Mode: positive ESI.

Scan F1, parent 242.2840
# vs (>70%)
43.0532 [C3H7+] 57.0698 [C4H9+]
# s (30-70%)
83.9746
# m (10-30%)
69.9623 118.9302
# w (<10%)
69.9819 80.0541 84.0213 122.9478 147.0456
Assignment: Composition C16H36N+; not identified further. Likely class: Organonitrogen compounds. Retention 194 s.

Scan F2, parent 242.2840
# vs (>70%)
57.0690 [C4H9+]
# s (30-70%)
242.2809 [precursor]
# m (10-30%)
60.0429 182.9849
# w (<10%)
60.0842 114.9547 115.9759
Assignment: Composition C16H36N+; not identified further. Likely class: Organonitrogen compounds. Retention 261 s.

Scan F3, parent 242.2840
# vs (>70%)
43.0539 [C3H7+]
# s (30-70%)
41.0373 [C3H5+] 42.0412 55.0529 [C4H7+]
# m (10-30%)
56.9405 57.0690 [C4H9+] 153.0647
# w (<10%)
55.0665 57.9340 64.0308 113.9052
Assignment: Composition C16H36N+; not identified further. Likely class: Organonitrogen compounds. Retention 185 s.

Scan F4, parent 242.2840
# vs (>70%)
57.0695 [C4H9+] 71.0845 [C5H11+]
# m (10-30%)
43.0527 55.0517 85.1017 [C6H13+] 109.1001 132.9630 153.0222 160.9215
# w (<10%)
109.1233 153.0409
Assignment: Composition C16H36N+; not identified further. Likely class: Organonitrogen compounds. Retention 188 s.

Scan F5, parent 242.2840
# vs (>70%)
43.0536 [C3H7+]
# s (30-70%)
41.0378 [C3H5+] 57.0697 [C4H9+] 80.0485 146.8745
# w (<10%)
41.0583 71.0832 146.9286
Assignment: Composition C16H36N+; not identified further. Likely class: Organonitrogen compounds. Retention 304 s.

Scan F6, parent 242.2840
# vs (>70%)
242.2835 [precursor]
# s (30-70%)
71.0855 [C5H11+]
# m (10-30%)
57.0698 [C4H9+] 59.0302 85.0968 154.1304 222.0449
# w (<10%)
43.0535 [C3H7+] 59.0712 60.0421 116.9758
Assignment: Composition C16H36N+; not identified further. Likely class: Organonitrogen compounds. Retention 283 s.

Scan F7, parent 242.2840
# vs (>70%)
57.0695 [C4H9+]
# s (30-70%)
43.0536 [C3H7+] 71.0853 [C5H11+] 161.1322 242.2812 [precursor]
# m (10-30%)
117.9587 126.0210 130.0990 201.1009
# w (<10%)
72.0871 117.9802 126.0320 174.8997 214.7549
Assignment: Composition C16H36N+; not identified further. Likely class: Organonitrogen compounds. Retention 206 s.

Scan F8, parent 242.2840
# vs (>70%)
57.0705 [C4H9+]
# s (30-70%)
43.0541 [C3H7+]
# m (10-30%)
41.0375 [C3H5+] 85.1000 [C6H13+] 114.9557 115.9774 158.9794
# w (<10%)
41.0509 56.9427 71.0848 [C5H11+] 242.2845 [precursor]
Assignment: Composition C16H36N+; not identified further. Likely class: Organonitrogen compounds. Retention 279 s.

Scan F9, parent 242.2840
# vs (>70%)
242.2845 [precursor]
# s (30-70%)
57.0696 [C4H9+]
# m (10-30%)
43.0535 [C3H7+] 71.0855 [C5H11+]
# w (<10%)
85.1011 [C6H13+] 135.0772 141.8884 201.1020 202.0522
Assignment: Composition C16H36N+; not identified further. Likely class: Organonitrogen compounds. Retention 288 s.

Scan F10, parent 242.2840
# vs (>70%)
43.0538 [C3H7+] 57.0699 [C4H9+]
# s (30-70%)
41.0380 [C3H5+]
# m (10-30%)
52.9471 59.0322
# w (<10%)
41.0623 59.0464 59.0732 112.0507 208.9010 232.8205
Assignment: Composition C16H36N+; not identified further. Likely class: Organonitrogen compounds. Retention 286 s.

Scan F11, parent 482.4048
# vs (>70%)
283.1746 [C12H27O7+]
# s (30-70%)
482.4049 [precursor]
# m (10-30%)
45.0324 [C2H5O+] 89.0598 133.0844 465.3776 [C25H53O7+ (loss of NH3)]
# w (<10%)
177.0056 177.0178 177.1104 239.1446 283.1424 283.2590 295.9018
Assignment: Likely formula C25H52O7 ([M+NH4]+, ion C25H56NO7+). Likely class: Organooxygen compounds. Retention 241 s.
Possible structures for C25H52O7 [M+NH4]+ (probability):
- CCCCCCCCCCCCCOCCOCCOCCOCCOCCOCCO (0.20)
- CCCCCCCCCCCC(C)OCCOCCOCCOCCOCCOCCO (in silico) (0.10)
- something else (0.70)

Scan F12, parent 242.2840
# vs (>70%)
43.0535 [C3H7+] 57.0689 [C4H9+] 71.0857 [C5H11+]
# s (30-70%)
56.9632
# m (10-30%)
41.0363 57.0834
# w (<10%)
56.9298 56.9936
Assignment: Composition C16H36N+; not identified further. Likely class: Organonitrogen compounds. Retention 252 s.

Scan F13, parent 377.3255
# vs (>70%)
45.0325 [C2H5O+]
# s (30-70%)
57.0690 [C4H9+]
# m (10-30%)
43.0535 [C3H7+] 71.0842 [C5H11+] 89.0588
# w (<10%)
45.0574 54.9849 91.9114 212.2216 216.8640 236.2361 277.0446 322.9510
Assignment: Likely formula C21H44O5 ([M+H]+, ion C21H45O5+). Retention 246 s.
Possible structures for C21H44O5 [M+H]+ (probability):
- 2-[2-[2-(2-tridecoxyethoxy)ethoxy]ethoxy]ethanol, CCCCCCCCCCCCCOCCOCCOCCOCCO (0.44)
- something else (0.56)

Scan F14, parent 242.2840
# vs (>70%)
71.0848 [C5H11+]
# s (30-70%)
57.0693 [C4H9+]
Assignment: Composition C16H36N+; not identified further. Likely class: Organonitrogen compounds. Retention 256 s.

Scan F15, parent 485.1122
# vs (>70%)
67.0143 [C2H4NaO+] 75.0416 186.2194 187.0746 268.9948 286.0394
# s (30-70%)
64.9742 209.0278
# m (10-30%)
65.0273 211.0256 286.0734 302.0409
# w (<10%)
268.0202 286.1075
Assignment: Composition C23H21F3N2NaO3S+; not identified further. This ion alone may not settle the call. Retention 271 s.

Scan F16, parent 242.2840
# vs (>70%)
57.0698 [C4H9+] 71.0845 [C5H11+]
# s (30-70%)
85.1010 [C6H13+]
# m (10-30%)
114.9549 133.0483
# w (<10%)
56.9469 58.0368 73.0464
Assignment: Composition C16H36N+; not identified further. Likely class: Organonitrogen compounds. Retention 281 s.

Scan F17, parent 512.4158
# vs (>70%)
327.2004 [C14H31O8+] 512.4152 [precursor]
# m (10-30%)
495.3882 [C26H55O8+ (loss of NH3)]
# w (<10%)
45.0329 [C2H5O+] 89.0596 [C4H9O2+] 133.0854 [C6H13O3+] 144.9814 177.1120 327.2925 430.9821 471.2400 496.3904
Assignment: Likely formula C26H54O8 ([M+NH4]+, ion C26H58NO8+). Likely class: Organooxygen compounds. Retention 208 s.
Possible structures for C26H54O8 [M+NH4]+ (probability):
- Dodecylheptaglycol, CCCCCCCCCCCCOCCOCCOCCOCCOCCOCCOCCO (0.18)
- CCCCCCCCCCC(C)OCCOCCOCCOCCOCCOCCOCCO (in silico) (0.07)
- CCCCCCCC(CCCC)OCCOCCOCCOCCOCCOCCOCCO (0.06)
- something else (0.69)

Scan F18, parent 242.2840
# vs (>70%)
43.0536 [C3H7+]
# m (10-30%)
41.0386 [C3H5+] 57.0689 [C4H9+] 120.8979
# w (<10%)
56.9054
Assignment: Composition C16H36N+; not identified further. Likely class: Organonitrogen compounds. Retention 276 s.

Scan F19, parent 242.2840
# vs (>70%)
57.0689 [C4H9+]
# s (30-70%)
43.0551 [C3H7+] 77.0372 122.9502
# m (10-30%)
145.0329 159.0437
# w (<10%)
114.9188
Assignment: Composition C16H36N+; not identified further. Likely class: Organonitrogen compounds. Retention 188 s.

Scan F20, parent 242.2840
# vs (>70%)
242.2835 [precursor]
# m (10-30%)
57.0697 [C4H9+] 71.0852 [C5H11+]
# w (<10%)
72.0874 201.1006 202.0385
Assignment: Composition C16H36N+; not identified further. Likely class: Organonitrogen compounds. Retention 276 s.

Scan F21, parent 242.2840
# vs (>70%)
43.0542 [C3H7+]
# m (10-30%)
57.0696 [C4H9+] 71.0840 82.9786 85.1008 [C6H13+] 93.0688 113.9064 113.9577 165.0204
# w (<10%)
72.0348 115.9775 152.8928 174.9913 211.0653
Assignment: Composition C16H36N+; not identified further. Likely class: Organonitrogen compounds. Retention 194 s.

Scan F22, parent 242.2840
# vs (>70%)
57.0696 [C4H9+] 71.0852 [C5H11+]
# s (30-70%)
43.0537 [C3H7+] 85.0999 [C6H13+] 208.0308
# m (10-30%)
81.0707 91.0527 102.9687 163.0170 225.1035
# w (<10%)
41.0388 [C3H5+] 208.1093
Assignment: Composition C16H36N+; not identified further. Likely class: Organonitrogen compounds. Retention 286 s.

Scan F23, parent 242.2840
# vs (>70%)
57.0694 [C4H9+]
# s (30-70%)
69.0690 [C5H9+]
# m (10-30%)
56.9630 62.9989 84.9576 85.1004 [C6H13+]
# w (<10%)
41.0375 [C3H5+] 43.0531 [C3H7+] 44.0483 [C2H6N+] 71.9988 160.9881 189.1482
Assignment: Composition C16H36N+; not identified further. Likely class: Organonitrogen compounds. Retention 185 s.

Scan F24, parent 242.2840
# vs (>70%)
57.0701 [C4H9+]
# s (30-70%)
41.0376 [C3H5+] 43.0533 [C3H7+]
# w (<10%)
43.0652
Assignment: Composition C16H36N+; not identified further. Likely class: Organonitrogen compounds. Retention 315 s.

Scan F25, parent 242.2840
# vs (>70%)
242.2837 [precursor]
# m (10-30%)
57.0696 [C4H9+] 85.1020 [C6H13+]
# w (<10%)
43.0534 [C3H7+] 71.0858 [C5H11+] 83.0855 [C6H11+] 110.1026 114.9557 117.0545 189.9982 201.1005 209.0314
Assignment: Composition C16H36N+; not identified further. Likely class: Organonitrogen compounds. Retention 293 s.

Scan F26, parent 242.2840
# vs (>70%)
57.0694 [C4H9+]
# m (10-30%)
43.0527 62.9274
# w (<10%)
41.0379 [C3H5+]
Assignment: Composition C16H36N+; not identified further. Likely class: Organonitrogen compounds. Retention 278 s.

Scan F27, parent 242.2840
# vs (>70%)
43.0529 [C3H7+] 71.0852 [C5H11+]
# s (30-70%)
55.0528 56.9651 57.0694 [C4H9+] 71.0132
# m (10-30%)
97.0622 102.0900 198.0934 199.0443
# w (<10%)
55.0730 55.0822 56.9964 198.1119
Assignment: Composition C16H36N+; not identified further. Likely class: Organonitrogen compounds. Retention 224 s.

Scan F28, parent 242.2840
# vs (>70%)
57.0696 [C4H9+] 85.1004 [C6H13+]
# s (30-70%)
43.0542 [C3H7+] 71.0848 [C5H11+] 131.0848 165.1637
# m (10-30%)
106.9501 121.0652
# w (<10%)
44.0396 84.9944 131.1341 137.9640
Assignment: Composition C16H36N+; not identified further. Likely class: Organonitrogen compounds. Retention 308 s.

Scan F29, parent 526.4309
# vs (>70%)
89.0596 133.0858 327.2005 [C14H31O8+]
# s (30-70%)
45.0329 [C2H5O+]
# m (10-30%)
177.1118
# w (<10%)
73.0638 [C4H9O+] 85.1010 89.0943 178.1145 195.1228 221.1380 327.2917 393.0393 526.4268 [precursor]
Assignment: Likely formula C27H56O8 ([M+NH4]+, ion C27H60NO8+). Likely class: Organooxygen compounds. Retention 234 s.
Possible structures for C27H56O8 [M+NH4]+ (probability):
- CCCCCCCCCCCCCOCCOCCOCCOCCOCCOCCOCCO (0.19)
- CCCCCCCCCCCC(C)OCCOCCOCCOCCOCCOCCOCCO (in silico) (0.10)
- something else (0.71)

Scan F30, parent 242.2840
# vs (>70%)
57.0697 [C4H9+]
# s (30-70%)
41.0380 [C3H5+] 43.0544 [C3H7+] 55.0536 [C4H7+] 80.9733
# m (10-30%)
44.0061 58.0715 58.0819
# w (<10%)
55.0825
Assignment: Composition C16H36N+; not identified further. Likely class: Organonitrogen compounds. Retention 301 s.

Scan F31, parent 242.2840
# vs (>70%)
57.0703 [C4H9+]
# m (10-30%)
43.0534 [C3H7+] 58.0731 109.0625 121.0505 201.1028
# w (<10%)
56.8946 95.0486 112.9890 121.0893 242.2842 [precursor]
Assignment: Composition C16H36N+; not identified further. Likely class: Organonitrogen compounds. Retention 183 s.

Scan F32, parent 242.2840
# vs (>70%)
43.0543 [C3H7+]
# s (30-70%)
41.0377 [C3H5+] 57.0696 [C4H9+]
# m (10-30%)
73.9296
# w (<10%)
41.0674 44.0566 56.9629 113.9619
Assignment: Composition C16H36N+; not identified further. Likely class: Organonitrogen compounds. Retention 279 s.

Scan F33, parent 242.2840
# vs (>70%)
242.2828 [precursor]
# s (30-70%)
57.0691 [C4H9+]
# m (10-30%)
137.9631
# w (<10%)
43.0533 [C3H7+] 85.1004 [C6H13+] 123.1158 160.9882
Assignment: Composition C16H36N+; not identified further. Likely class: Organonitrogen compounds. Retention 185 s.

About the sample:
Sample: run type: blank
Title: Thapsia Chemical Defense
Keywords: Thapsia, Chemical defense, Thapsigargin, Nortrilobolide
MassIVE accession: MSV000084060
